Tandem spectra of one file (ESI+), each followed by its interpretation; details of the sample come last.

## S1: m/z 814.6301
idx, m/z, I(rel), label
1, 184.0728, 999, C5H15NO4P+
2, 814.6295, 60, C46H89NO8P+ precursor
What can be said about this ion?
Ion C46H89NO8P+, likely [M+H]+ of C46H88NO8P; structure open.

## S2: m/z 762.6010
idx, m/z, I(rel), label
1, 184.0729, 999, C5H15NO4P+
2, 762.5994, 63, C42H85NO8P+ precursor
Identity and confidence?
Ion C42H85NO8P+, likely [M+H]+ of C42H84NO8P; structure open.

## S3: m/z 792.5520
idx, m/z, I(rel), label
1, 184.0728, 999, 
2, 185.0764, 409, 
3, 186.0777, 373, 
4, 651.5241, 159, 
5, 164.0080, 146, C2H8NNaO4P+
6, 268.2983, 68, C18H38N+
7, 749.5090, 66, C41H75NaO8P+ loss of C2H5N
8, 187.0807, 65, 
9, 646.7291, 43, 
10, 298.3574, 40, 
11, 181.1217, 39, 
12, 92.0709, 36, 
13, 83.0952, 32, 
14, 108.1000, 32, 
What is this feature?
Composition C43H80NNaO8P+; not identified further. Class: Glycerophospholipids. This ion alone may not settle the call.

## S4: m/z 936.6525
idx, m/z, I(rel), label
1, 659.5950, 999, C43H79O4+
2, 95.0854, 24, 
3, 81.0698, 20, 
What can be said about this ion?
[M+NH4]+ of PI 40:2, C49H91O13P (rule-based lipid annotation).

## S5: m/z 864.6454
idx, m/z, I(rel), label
1, 184.0728, 999, C5H15NO4P+
2, 771.5031, 81, 
3, 561.5002, 80, 
4, 253.2733, 74, 
5, 92.0950, 71, 
6, 89.0522, 69, 
7, 461.9802, 69, 
8, 75.8826, 61, 
Which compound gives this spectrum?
phosphatidylcholine; PC 42:5; C50H90NO8P; [M+H]+. Sum composition; the individual chains are not resolved.

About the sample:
Species: Homo sapiens
MS platform: Thermo Q Exactive Orbitrap
Material: prostate cancer cells
Strain: CWR22res
Extract: butanol-methanol 1:1
Genotype: empty vector control
This injection: condition: CWR22res_EV; chromatography: Reversed phase; Acquity CSH C18 (100 x 2.1mm, 1.7um)
Data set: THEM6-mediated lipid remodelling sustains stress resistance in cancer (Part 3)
